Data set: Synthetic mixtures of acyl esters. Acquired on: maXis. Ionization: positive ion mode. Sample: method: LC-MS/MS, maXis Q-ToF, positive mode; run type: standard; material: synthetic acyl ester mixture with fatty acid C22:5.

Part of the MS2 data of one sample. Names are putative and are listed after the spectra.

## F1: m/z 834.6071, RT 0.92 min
low (0-10%): m/z 375.2783,391.2836 [C24H39O4+],417.2234,427.3262,431.2020
mid (10-40%): m/z 356.2659,374.2759,426.3217 [C24H44NO5+],431.2784 [C26H39O5+]
high (40-100%): m/z 355.2630 [C24H35O2+],373.2731 [C24H37O3+]
## F2: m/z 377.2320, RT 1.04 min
high (40-100%): m/z 145.0645 [C10H9O+],145.1006,147.0798 [C10H11O+],147.1161,149.0954 [C10H13O+],151.0734,155.0848 [C12H11+],157.1002,159.0803 [C11H11O+],159.1166,161.0952 [C11H13O+],169.0995,171.1154,173.1318,175.1107 [C12H15O+],183.1162 [C14H15+],187.1111 [C13H15O+],201.1279,215.1427 [C15H19O+],225.1262,323.1996 [C22H27O2+ (3 H2O lost)],341.2111 [C22H29O3+ (2 H2O lost)]
## F3: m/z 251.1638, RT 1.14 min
low (0-10%): m/z 151.0774,156.0861,159.0806,163.1122,163.1481 [C12H19+ (C3H4O3 lost)],167.0841 [C13H11+ (C2H12O3 lost)],169.1027,174.1357,187.1455,197.1300,233.1528 [C15H21O2+ (H2O lost)]
mid (10-40%): m/z 147.0805 [C10H11O+],147.1154,149.0951 [C10H13O+],155.0847 [C12H11+ (C3H12O3 lost)],157.1009,171.1160,192.1442
high (40-100%): m/z 145.1003,173.1323,175.1123,191.1425 [C13H19O+ (C2H4O2 lost)]
## F4: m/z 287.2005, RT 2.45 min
mid (10-40%): m/z 146.1050,147.1156,149.0964 [C10H13O+],155.0847 [C12H11+],158.1049,160.1188,161.0958 [C11H13O+],163.1109 [C11H15O+],169.1021,171.1171,173.1310,175.1097,183.1177,185.1306,187.1473 [C14H19+],241.1933 [C18H25+ (CH2O2 lost)],251.1783 [C19H23+ (2 H2O lost)],269.1894 [C19H25O+ (H2O lost)]
high (40-100%): m/z 145.1003,157.1009,159.1156,287.2021 [C19H27O2+ precursor]
## F5: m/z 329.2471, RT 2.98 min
low (0-10%): m/z 174.1369,175.1463
mid (10-40%): m/z 146.1041,147.1158,155.0844 [C12H11+],158.1061,160.1216,161.1313,169.1004,183.1152 [C14H15+],185.1321,187.1472 [C14H19+],199.1468 [C15H19+],201.1635 [C15H21+],215.1785 [C16H23+],327.2324
high (40-100%): m/z 145.1002,157.1002,159.1161,171.1160,173.1313,329.2475 [C22H33O2+ precursor]
## F6: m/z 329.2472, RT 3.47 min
mid (10-40%): m/z 146.1038,147.1153,149.1309,155.0835,157.1006,160.1200,161.1328,169.1013,171.1159,174.1364,183.1172,185.1317,187.1481 [C14H19+],199.1476 [C15H19+],201.1639 [C15H21+],213.1640 [C16H21+],259.1681 [C17H23O2+ (C5H10 lost)],310.3141
high (40-100%): m/z 145.1008,159.1166,173.1317,329.2475 [C22H33O2+ precursor]
## F7: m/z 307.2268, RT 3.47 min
low (0-10%): m/z 146.1025,149.1326 [C11H17+],150.1007,158.1037,159.0811,163.1472 [C12H19+],167.0856 [C13H11+],169.1028,174.1346,187.1468 [C14H19+],215.1426,233.1486
mid (10-40%): m/z 147.1162,149.0946 [C10H13O+],155.0854 [C12H11+],157.0997,171.1155,175.1092,192.1453
high (40-100%): m/z 145.1003,173.1324,191.1426 [C13H19O+]
## F8: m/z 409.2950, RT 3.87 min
mid (10-40%): m/z 147.0794 [C10H11O+],150.0972,155.0855 [C12H11+],161.1325,163.1470 [C12H19+],165.1301,171.1172,173.1304,175.1470 [C13H19+],181.1585 [C12H21O+],187.1506,193.1219 [C12H17O2+],201.1662,215.1801,375.2885
high (40-100%): m/z 145.1003,147.1156,149.0953 [C10H13O+],151.1102 [C10H15O+],157.1005,159.1157,175.1109 [C12H15O+]
## F9: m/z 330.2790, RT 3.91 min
mid (10-40%): m/z 146.1045,149.1317 [C11H17+],157.1005,163.1463,169.1009,171.1155,185.1320,187.1472 [C14H19+],188.1526,189.1623 [C14H21+],199.1477 [C15H19+],201.1631 [C15H21+],213.1640 [C16H21+],215.1778 [C16H23+],313.2533,330.2781 [C22H36NO+ precursor]
high (40-100%): m/z 145.1005,147.1160,159.1165,161.1319,173.1323,175.1467 [C13H19+]
## F10: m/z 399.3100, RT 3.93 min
low (0-10%): m/z 145.0806,145.0986,149.0982,150.1324,153.1243,155.0864,157.1002,159.1143,161.0944,163.1468 [C12H19+],169.1006,175.1469 [C13H19+],181.1570,187.1499,205.1951 [C15H25+],220.2121
mid (10-40%): m/z 149.1316 [C11H17+],167.1425 [C11H19O+],171.1168,219.2100 [C16H27+],237.2213 [C16H29O+]
high (40-100%): m/z 399.3082 [C23H43O5+ precursor]
## F11: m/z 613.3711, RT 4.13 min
low (0-10%): m/z 147.0819,149.1315 [C11H17+],157.1060,159.1148,167.0877,169.1016,171.1185,175.1122,205.1238,355.2226 [C21H32NaO3+],399.2142,415.2128,553.3883,611.3513
mid (10-40%): m/z 155.0680 [C6H12NaO3+],187.1111 [C13H15O+],270.1407,357.2780 [C24H37O2+],367.2248,417.2230 [C22H34NaO6+]
high (40-100%): m/z 269.1349 [C12H22NaO5+],613.3708 [C34H54NaO8+ precursor]
## F12: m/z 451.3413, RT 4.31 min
low (0-10%): m/z 148.1209,165.1235,223.2050 [C15H27O+],293.2477 [C19H33O2+],397.3103 [C27H41O2+ (3 H2O lost)],416.3238,433.3291 [C27H45O4+ (H2O lost)]
mid (10-40%): m/z 145.1002,147.0793 [C10H11O+],147.1156,157.0998,176.1146,194.1266,205.1923,373.3088 [C25H41O2+ (C2H6O3 lost)],375.2912,391.3197 [C25H43O3+ (C2H4O2 lost)],415.3203 [C27H43O3+ (2 H2O lost)]
high (40-100%): m/z 149.0950 [C10H13O+],151.1112 [C10H15O+],175.1107 [C12H15O+],193.1212 [C12H17O2+]
## F13: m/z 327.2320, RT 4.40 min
mid (10-40%): m/z 155.0852 [C12H11+],163.1471 [C12H19+],169.1016,171.1164,183.1173,185.1344,187.1477 [C14H19+],189.1617,203.1797,211.1459,221.1528 [C14H21O2+],247.1691 [C16H23O2+ (C6H8 lost)],289.2144 [C19H29O2+ (C3H2 lost)],327.2314 [C22H31O2+ precursor]
high (40-100%): m/z 145.0996,147.1159,149.1315 [C11H17+],157.0993,159.1163,161.1319,173.1322,175.1469 [C13H19+]
## F14: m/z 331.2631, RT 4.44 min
mid (10-40%): m/z 148.1194,157.1010,159.1162,162.1364,163.1468 [C12H19+],171.1155,173.1314,187.1480 [C14H19+],189.1629 [C14H21+],203.1792 [C15H23+],221.1531 [C14H21O2+],235.1703,247.1707,249.1843 [C16H25O2+ (C6H10 lost)],261.1861,275.1986 [C18H27O2+ (C4H8 lost)]
high (40-100%): m/z 145.1002,147.1159,149.1314 [C11H17+],161.1318,175.1479 [C13H19+],331.2637 [C22H35O2+ precursor]
## F15: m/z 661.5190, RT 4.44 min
mid (10-40%): m/z 149.1318 [C11H17+],163.1489,171.1154,173.1321,187.1482 [C14H19+],189.1629 [C14H21+],195.1373 [C12H19O2+],203.1780 [C15H23+],209.1531 [C13H21O2+],221.1525 [C14H21O2+],235.1684 [C15H23O2+],247.1687 [C16H23O2+],249.1834 [C16H25O2+],261.1831 [C17H25O2+],332.2645
high (40-100%): m/z 145.1003,147.1155,159.1173,161.1314,175.1470 [C13H19+],331.2629 [C22H35O2+],661.5196 [C44H69O4+ precursor]
## F16: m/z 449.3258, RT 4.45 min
low (0-10%): m/z 147.0805 [C10H11O+],155.0838,159.0803 [C11H11O+],159.1141,161.1306,169.0994,174.1358,187.1476 [C14H19+],197.1320 [C15H17+]
mid (10-40%): m/z 145.0990,147.1154,149.0951 [C10H13O+],157.1002,167.0660,171.1152,173.1322,175.1108 [C12H15O+],192.1447,215.1431 [C15H19O+],233.1535 [C15H21O2+],449.3240 [C27H45O5+ precursor]
high (40-100%): m/z 191.1424 [C13H19O+]
## F17: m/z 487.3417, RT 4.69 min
mid (10-40%): m/z 147.0790 [C10H11O+],149.0946 [C10H13O+],155.0855 [C12H11+],156.0906,157.1003,159.1169,161.0922,169.1012,171.1152,175.1114 [C12H15O+],183.1168 [C14H15+],185.1301,187.1105 [C13H15O+],187.1475 [C14H19+],199.1466 [C15H19+],207.0983,211.1469 [C16H19+],329.2485,453.2989 [C29H41O4+ (CH6O lost)],485.3581
high (40-100%): m/z 145.1001,487.3428 [C30H47O5+ precursor]
## F18: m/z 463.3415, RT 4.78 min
low (0-10%): m/z 149.0956 [C10H13O+],151.1095,157.0997,159.1165,169.1012,171.1154,183.1131,192.1466,201.1621 [C15H21+],219.1046,229.1591,247.1696,463.3352 [C28H47O5+ precursor]
mid (10-40%): m/z 145.0988,147.0801 [C10H11O+],147.1150,165.0878,173.1319,175.1102 [C12H15O+],211.1490,233.1535 [C15H21O2+]
high (40-100%): m/z 191.1426 [C13H19O+]
## F19: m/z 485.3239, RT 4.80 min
low (0-10%): m/z 189.1297,195.1153 [C15H15+],217.1218 [C14H17O2+],453.3008
mid (10-40%): m/z 145.0989,147.1130,157.1012,159.1122,165.0921,171.1164,173.1310,187.1124,197.1329,199.1101 [C14H15O+],211.1468 [C16H19+],221.0747,239.1436,273.1465 [C17H21O3+],288.1663,329.2500
high (40-100%): m/z 287.1629 [C18H23O3+],485.3246 [C28H46NaO5+ precursor]
## F20: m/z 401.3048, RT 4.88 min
mid (10-40%): m/z 147.1153,161.1314,173.1321,181.1015,183.1171 [C14H15+],185.1324,187.1473 [C14H19+],195.1162 [C15H15+],197.1312 [C15H17+],225.1648,237.1629,309.2213,329.2474 [C22H33O2+ (C4H8O lost)]
high (40-100%): m/z 145.1003,155.0850 [C12H11+],157.1005,159.1168,169.1001,171.1158,199.1473 [C15H19+],211.1483 [C16H19+],327.2311 [C22H31O2+ (C4H10O lost)]
## F21: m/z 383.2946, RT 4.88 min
mid (10-40%): m/z 147.1161,155.0853 [C12H11+],169.1008,181.0980,183.1165 [C14H15+],185.1305,187.1472 [C14H19+],197.1327 [C15H17+],199.1478 [C15H19+],201.1644,209.1335,211.1478 [C16H19+],213.1622 [C16H21+],227.1776 [C17H23+],311.2368 [C22H31O+ (C4H8O lost)],329.2466 [C22H33O2+ (C4H6 lost)],383.2950 [C26H39O2+ precursor]
high (40-100%): m/z 145.1003,157.1004,159.1167,171.1156,173.1314
## F22: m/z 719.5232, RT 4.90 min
low (0-10%): m/z 157.0992,161.1321,173.1320,175.1105,183.1158,185.0941,187.1456,207.1375 [C13H19O2+],247.1682 [C16H23O2+],328.2329
mid (10-40%): m/z 145.1000,147.1163,159.1172,169.0999,171.1160,199.1467 [C15H19+],245.1534 [C16H21O2+],273.1880,327.2316,329.2480,356.2649
high (40-100%): m/z 355.2623 [C24H35O2+]
## F23: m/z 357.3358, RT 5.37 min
low (0-10%): m/z 151.1460,157.1203,164.1499,178.1665,179.1800,192.1812,205.1927,223.2060,266.2549
mid (10-40%): m/z 150.1351,167.1422 [C11H19O+],181.1585 [C12H21O+],191.1788 [C14H23+],195.1744 [C13H23O+],209.1900,248.2455
high (40-100%): m/z 149.1318 [C11H17+],153.1267 [C10H17O+],163.1469 [C12H19+],177.1626 [C13H21+],247.2411,265.2521
## F24: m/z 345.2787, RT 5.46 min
mid (10-40%): m/z 148.1210,149.1310 [C11H17+],157.0991,163.1453,171.1150,173.1316,176.1527,185.1329,187.1473 [C14H19+],189.1635 [C14H21+],199.1479 [C15H19+],201.1617,203.1788 [C15H23+],263.2003 [C17H27O2+ (C6H10 lost)],275.1996 [C18H27O2+ (C5H10 lost)],303.2310 [C20H31O2+ (C3H6 lost)]
high (40-100%): m/z 145.1002,147.1160,159.1151,161.1317,175.1468 [C13H19+],345.2793 [C23H37O2+ precursor]
## F25: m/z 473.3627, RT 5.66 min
mid (10-40%): m/z 145.1006,147.1161,149.1322 [C11H17+],157.1002,159.1157,171.1167,173.1317,175.1470 [C13H19+],185.1315,187.1473 [C14H19+],189.1641,201.1641,203.1787 [C15H23+],215.1784 [C16H23+],249.1843 [C16H25O2+],295.2424 [C22H31+],314.2548,332.2674,473.3599 [C30H49O4+ precursor]
high (40-100%): m/z 161.1312,313.2520 [C22H33O+],331.2630 [C22H35O2+]

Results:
F1 (834.6071): Composition C48H84NO10+; not identified further. Class: Steroids and steroid derivatives. Confidence 0.97.
F2 (377.2320): Composition C22H33O5+; not identified further.
F3 (251.1638): Composition C15H23O3+; not identified further.
F4 (287.2005): Composition C19H27O2+; not identified further.
F5 (329.2471): Composition C22H33O2+; not identified further.
F6 (329.2472): Composition C22H33O2+; not identified further.
F7 (307.2268): Composition C19H31O3+; not identified further. Confidence 0.95.
F8 (409.2950): C24H41O5+; most likely C24H40O5 as [M+H]+. No structure assigned. Confidence 0.95.
Ranked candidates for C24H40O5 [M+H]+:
Muricholic acid, CC(CCC(=O)O)C1CCC2C3C(O)C(O)C4CC(O)CCC4(C)C3CCC12C 0.17
something else 0.83
F9 (330.2790): Composition C22H36NO+; not identified further. Confidence 0.99.
F10 (399.3100): Composition C23H43O5+; not identified further.
F11 (613.3711): Composition C34H54NaO8+; not identified further. Confidence 0.91.
F12 (451.3413): Ion formula probably C27H47O5+.
F13 (327.2320): Composition C22H31O2+; not identified further.
F14 (331.2631): Composition C22H35O2+; not identified further. Confidence 1.00.
F15 (661.5190): Composition C44H69O4+; not identified further. Class: Fatty Acyls.
F16 (449.3258): Composition C27H45O5+; not identified further. Class: Steroids and steroid derivatives. Confidence 0.92.
F17 (487.3417): Composition C30H47O5+; not identified further.
F18 (463.3415): Composition C28H47O5+; not identified further.
F19 (485.3239): Composition C28H46NaO5+; not identified further. This ion alone may not settle the call.
F20 (401.3048): Composition C26H41O3+; not identified further.
F21 (383.2946): Composition C26H39O2+; not identified further. This ion alone may not settle the call.
F22 (719.5232): C46H70O6, [M+H]+: *OC1CCC2(C)C(C1)CC(O)C1C2CC(O)C2(C)C(C(C)CCC(=O)O)CCC12 with * = one 22:6 acyl chain or an isomer (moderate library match). Double-bond position and branching are not determined.
F23 (357.3358): C22H45O3+; most likely C22H44O3 as [M+H]+. No structure assigned. Class: Fatty Acyls.
F24 (345.2787): Composition C23H37O2+; not identified further.
F25 (473.3627): [M+H]+ of *OC(CCCCC)CC(=O)O with * = one 22:5 acyl chain, C30H48O4; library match, given at the level the spectrum supports.
